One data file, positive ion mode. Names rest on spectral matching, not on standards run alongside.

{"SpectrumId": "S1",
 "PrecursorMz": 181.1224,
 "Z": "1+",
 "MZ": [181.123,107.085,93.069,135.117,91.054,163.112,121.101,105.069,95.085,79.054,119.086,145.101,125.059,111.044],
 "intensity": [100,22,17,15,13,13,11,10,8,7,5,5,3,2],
 "assignment": ["C11H17O2+ precursor","C8H11+ loss of C3H6O2","C7H9+ loss of C4H8O2","","C7H7+ loss of C4H10O2","C11H15O+ loss of H2O","","C8H9+ loss of C3H8O2","C7H11+ loss of C4H6O2","C6H7+ loss of C5H10O2","C9H11+ loss of C2H6O2","","C7H9O2+ loss of C4H8","C6H7O2+ loss of C5H10"]}
ID: C11H17O2+; most likely C11H16O2 as [M+H]+. No structure assigned. Retention 484 s.
Ranked candidates for C11H16O2 [M+H]+: Dihydroactinidiolide, CC1(C)CCCC2(C)OC(=O)C=C12, p=0.14; something else, p=0.86

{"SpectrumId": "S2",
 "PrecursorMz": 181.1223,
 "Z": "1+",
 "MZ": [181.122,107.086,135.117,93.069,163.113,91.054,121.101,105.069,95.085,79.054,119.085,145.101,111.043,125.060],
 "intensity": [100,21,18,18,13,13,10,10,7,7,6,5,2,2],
 "assignment": ["C11H17O2+ precursor","C8H11+ loss of C3H6O2","","C7H9+ loss of C4H8O2","","C7H7+ loss of C4H10O2","","C8H9+ loss of C3H8O2","C7H11+ loss of C4H6O2","C6H7+ loss of C5H10O2","C9H11+ loss of C2H6O2","","","C7H9O2+ loss of C4H8"]}
ID: C11H16O2, [M+H]+: Dihydroactinidiolide or an isomer (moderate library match). CC1(C)CCCC2(C)OC(=O)C=C12. Class: Organoheterocyclic compounds > Benzofurans. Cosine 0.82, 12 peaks. Retention 487 s.

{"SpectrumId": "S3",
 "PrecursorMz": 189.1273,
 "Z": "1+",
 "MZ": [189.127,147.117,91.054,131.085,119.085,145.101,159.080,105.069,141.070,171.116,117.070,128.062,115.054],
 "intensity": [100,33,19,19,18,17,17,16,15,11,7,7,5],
 "assignment": ["C13H17O+ precursor","","C7H7+ loss of C6H10O","","C9H11+ loss of C4H6O","","C11H11O+ loss of C2H6","C8H9+ loss of C5H8O","C11H9+ loss of C2H8O","","C9H9+ loss of C4H8O","C10H8+•","C9H7+ loss of C4H10O"]}
ID: Ion formula C13H17O+; adduct and structure open. Retention 488 s.

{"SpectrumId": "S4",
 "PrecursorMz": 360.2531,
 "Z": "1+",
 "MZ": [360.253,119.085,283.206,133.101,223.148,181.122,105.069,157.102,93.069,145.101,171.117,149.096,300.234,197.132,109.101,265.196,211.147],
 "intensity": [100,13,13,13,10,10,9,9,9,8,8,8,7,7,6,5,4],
 "assignment": ["C22H34NO3+ precursor","C9H11+","C20H27O+ loss of C2H7NO2","","","C11H17O2+ loss of C11H17NO","C8H9+","","C7H9+","","","C10H13O+","","","C8H13+","",""]}
ID: Ion formula C22H34NO3+; adduct and structure open. Retention 493 s.

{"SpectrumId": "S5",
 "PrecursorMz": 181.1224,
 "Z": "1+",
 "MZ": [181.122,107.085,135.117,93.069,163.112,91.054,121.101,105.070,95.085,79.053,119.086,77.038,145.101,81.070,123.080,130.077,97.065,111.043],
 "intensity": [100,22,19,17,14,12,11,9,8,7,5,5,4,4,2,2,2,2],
 "assignment": ["C11H17O2+ precursor","C8H11+ loss of C3H6O2","","C7H9+ loss of C4H8O2","C11H15O+ loss of H2O","C7H7+ loss of C4H10O2","","C8H9+ loss of C3H8O2","C7H11+ loss of C4H6O2","C6H7+ loss of C5H10O2","C9H11+ loss of C2H6O2","","","C6H9+ loss of C5H8O2","C8H11O+ loss of C3H6O","","C6H9O+ loss of C5H8O",""]}
ID: [M+H]+ of C11H16O2. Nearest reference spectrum Dihydroactinidiolide, C1=C2C(C)(C)CCCC2(C)OC1=O; the fit is partial, so an isomer is as likely. Belongs to Organoheterocyclic compounds / Benzofurans. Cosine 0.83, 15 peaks. Retention 498 s.

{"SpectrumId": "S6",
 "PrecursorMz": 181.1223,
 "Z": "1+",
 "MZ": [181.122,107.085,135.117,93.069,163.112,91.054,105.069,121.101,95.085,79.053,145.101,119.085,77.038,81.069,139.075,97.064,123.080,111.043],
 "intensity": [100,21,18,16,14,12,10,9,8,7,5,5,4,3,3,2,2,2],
 "assignment": ["C11H17O2+ precursor","C8H11+ loss of C3H6O2","","C7H9+ loss of C4H8O2","C11H15O+ loss of H2O","C7H7+ loss of C4H10O2","C8H9+ loss of C3H8O2","","C7H11+ loss of C4H6O2","C6H7+ loss of C5H10O2","","C9H11+ loss of C2H6O2","","C6H9+ loss of C5H8O2","C8H11O2+ loss of C3H6","C6H9O+ loss of C5H8O","C8H11O+ loss of C3H6O","C6H7O2+ loss of C5H10"]}
ID: Level 3: C11H16O2 | [M+H]+ | Dihydroactinidiolide or isomer | CC1(C)CCCC2(C)OC(=O)C=C12. Compound class: Organoheterocyclic compounds / Benzofurans. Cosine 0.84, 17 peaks. Retention 500 s.

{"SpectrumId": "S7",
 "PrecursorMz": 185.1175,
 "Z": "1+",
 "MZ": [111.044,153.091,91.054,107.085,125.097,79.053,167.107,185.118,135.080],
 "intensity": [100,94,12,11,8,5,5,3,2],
 "assignment": ["C6H7O2+ loss of C4H10O","C9H13O2+ loss of CH4O","C7H7+ loss of C3H10O3","C8H11+ loss of C2H6O3","C8H13O+ loss of C2H4O2","C6H7+ loss of C4H10O3","C10H15O2+ loss of H2O","",""]}
ID: C10H17O3+; most likely C10H16O3 as [M+H]+. No structure assigned. Retention 511 s.

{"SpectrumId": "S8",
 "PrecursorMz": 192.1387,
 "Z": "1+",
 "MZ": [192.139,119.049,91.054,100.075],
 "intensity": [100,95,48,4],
 "assignment": ["C12H18NO+ precursor","C8H7O+ loss of C4H11N","C7H7+ loss of C5H11NO","C5H10NO+ loss of C7H8"]}
ID: Ion formula C12H18NO+; adduct and structure open. Likely class: Benzene and substituted derivatives. Retention 511 s.

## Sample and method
Source: Dictyota pulchella
MS platform: impact II
Preparation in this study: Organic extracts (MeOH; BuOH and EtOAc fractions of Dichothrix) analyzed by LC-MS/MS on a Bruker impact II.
Project: Sea Urchin Feeding studies
MassIVE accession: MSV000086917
